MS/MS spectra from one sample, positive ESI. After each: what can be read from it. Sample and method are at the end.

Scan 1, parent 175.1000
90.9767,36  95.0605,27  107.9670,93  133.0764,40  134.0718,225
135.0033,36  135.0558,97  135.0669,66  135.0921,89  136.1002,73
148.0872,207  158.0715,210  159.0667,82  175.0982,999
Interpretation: The ion is C9H11N4+. RT 415 s.
Fragment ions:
- m/z 95.0605 C5H7N2+
- m/z 133.0764 C8H9N2+
- m/z 134.0718 C7H8N3+
- m/z 135.0669 C6H7N4+
- m/z 135.0921 C8H11N2+
- m/z 148.0872 C8H10N3+
- m/z 158.0715 C9H8N3+
- m/z 159.0667 C8H7N4+
- m/z 175.0982 precursor

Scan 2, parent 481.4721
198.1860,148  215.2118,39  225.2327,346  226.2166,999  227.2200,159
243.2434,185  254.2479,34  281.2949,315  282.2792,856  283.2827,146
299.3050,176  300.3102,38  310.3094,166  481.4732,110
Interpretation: Ion C30H61N2O2+, likely [M+H]+ of C30H60N2O2; structure open. RT 415 s.
Fragment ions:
- m/z 198.1860 C12H24NO+
- m/z 225.2327 C14H29N2+
- m/z 226.2166 C14H28NO+
- m/z 243.2434 C14H31N2O+
- m/z 281.2949 C18H37N2+
- m/z 282.2792 C18H36NO+
- m/z 299.3050 C18H39N2O+
- m/z 481.4732 precursor
Ranked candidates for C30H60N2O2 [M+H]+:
- 18% CCCCCCCCCCCCCCCC(=O)NCCNC(=O)CCCCCCCCCCC (in silico)
- 82% something else

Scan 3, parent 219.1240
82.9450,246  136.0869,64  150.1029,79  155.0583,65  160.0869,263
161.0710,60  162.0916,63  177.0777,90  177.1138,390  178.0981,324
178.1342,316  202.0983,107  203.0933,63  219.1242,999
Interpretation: The ion is C11H15N4O+. RT 417 s.
Fragment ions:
- m/z 136.0869 C7H10N3+
- m/z 150.1029 C8H12N3+
- m/z 160.0869 C9H10N3+
- m/z 161.0710 C9H9N2O+
- m/z 177.0777 C8H9N4O+
- m/z 178.0981 C9H12N3O+
- m/z 202.0983 C11H12N3O+
- m/z 203.0933 C10H11N4O+
- m/z 219.1242 precursor

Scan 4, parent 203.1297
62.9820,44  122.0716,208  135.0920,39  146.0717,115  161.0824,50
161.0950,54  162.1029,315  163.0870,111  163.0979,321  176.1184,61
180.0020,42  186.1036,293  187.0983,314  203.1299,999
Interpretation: The ion is C11H15N4+. RT 429 s.
Fragment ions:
- m/z 122.0716 C6H8N3+
- m/z 135.0920 C8H11N2+
- m/z 146.0717 C8H8N3+
- m/z 161.0824 C8H9N4+
- m/z 161.0950 C9H11N3+•
- m/z 162.1029 C9H12N3+
- m/z 163.0979 C8H11N4+
- m/z 176.1184 C10H14N3+
- m/z 186.1036 C11H12N3+
- m/z 187.0983 C10H11N4+
- m/z 203.1299 precursor

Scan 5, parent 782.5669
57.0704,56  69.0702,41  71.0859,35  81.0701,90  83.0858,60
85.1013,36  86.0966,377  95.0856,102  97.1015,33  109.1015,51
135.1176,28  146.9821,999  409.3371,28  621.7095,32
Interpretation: Tentative composition C42H82NNaO8P+. Likely class: Glycerophospholipids. RT 429 s.
Fragment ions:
- m/z 57.0704 C4H9+
- m/z 69.0702 C5H9+
- m/z 81.0701 C6H9+
- m/z 83.0858 C6H11+
- m/z 86.0966 C5H12N+
- m/z 95.0856 C7H11+
- m/z 109.1015 C8H13+
- m/z 146.9821 C2H5NaO4P+

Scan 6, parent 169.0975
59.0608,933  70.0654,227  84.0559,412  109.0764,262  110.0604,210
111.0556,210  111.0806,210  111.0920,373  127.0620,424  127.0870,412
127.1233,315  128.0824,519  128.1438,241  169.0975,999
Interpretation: The ion is C8H13N2O2+. RT 434 s.
Fragment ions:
- m/z 59.0608 C2H7N2+
- m/z 70.0654 C4H8N+
- m/z 109.0764 C6H9N2+
- m/z 110.0604 C6H8NO+
- m/z 111.0556 C5H7N2O+
- m/z 111.0806 C7H11O+
- m/z 111.0920 C6H11N2+
- m/z 127.0870 C6H11N2O+
- m/z 169.0975 precursor

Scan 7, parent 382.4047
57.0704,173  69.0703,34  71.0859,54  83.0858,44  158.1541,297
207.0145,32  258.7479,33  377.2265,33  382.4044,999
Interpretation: Ion C25H52NO+, likely [M+H]+ of C25H51NO; structure open. RT 440 s.
Fragment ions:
- m/z 57.0704 C4H9+
- m/z 69.0703 C5H9+
- m/z 71.0859 C5H11+
- m/z 83.0858 C6H11+
- m/z 158.1541 C9H20NO+
- m/z 382.4044 precursor

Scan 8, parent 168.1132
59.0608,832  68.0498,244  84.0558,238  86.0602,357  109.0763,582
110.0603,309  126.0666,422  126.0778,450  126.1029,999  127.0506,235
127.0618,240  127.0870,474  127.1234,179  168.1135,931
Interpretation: The ion is C8H14N3O+. RT 440 s.
Fragment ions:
- m/z 59.0608 C2H7N2+
- m/z 68.0498 C4H6N+
- m/z 84.0558 C3H6N3+
- m/z 86.0602 C4H8NO+
- m/z 109.0763 C6H9N2+
- m/z 110.0603 C6H8NO+
- m/z 126.0666 C5H8N3O+
- m/z 126.1029 C6H12N3+
- m/z 127.0870 C6H11N2O+
- m/z 168.1135 precursor

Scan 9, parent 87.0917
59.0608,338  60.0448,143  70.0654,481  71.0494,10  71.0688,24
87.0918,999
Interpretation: Ion C4H11N2+, likely [M+H]+ of C4H10N2; structure open. RT 463 s.
Fragment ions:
- m/z 59.0608 C2H7N2+
- m/z 70.0654 C4H8N+
- m/z 87.0918 precursor
Ranked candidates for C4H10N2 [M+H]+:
- 40% Piperazine, C1CNCCN1
- 5% 2-methylazetidin-2-amine, CC1(N)CCN1
- 4% pyrrolidin-3-amine, NC1CCNC1
- 51% something else

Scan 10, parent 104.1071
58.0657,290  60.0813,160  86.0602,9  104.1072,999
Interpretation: Choline, C[N+](C)(C)CCO; C5H14NO, [M]+. No standard was run. Likely class: Organonitrogen compounds. RT 501 s.
Fragment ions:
- m/z 58.0657 C3H8N+ dimethyliminium
- m/z 60.0813 C3H10N+ protonated trimethylamine
- m/z 104.1072 precursor
Ranked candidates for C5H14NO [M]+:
- 91% Choline, C[N+](C)(C)CCO
- 9% something else

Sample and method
Source: Mus musculus
MS platform: Q Exactive
This injection: time: 10 weeks; material: blood plasma
Data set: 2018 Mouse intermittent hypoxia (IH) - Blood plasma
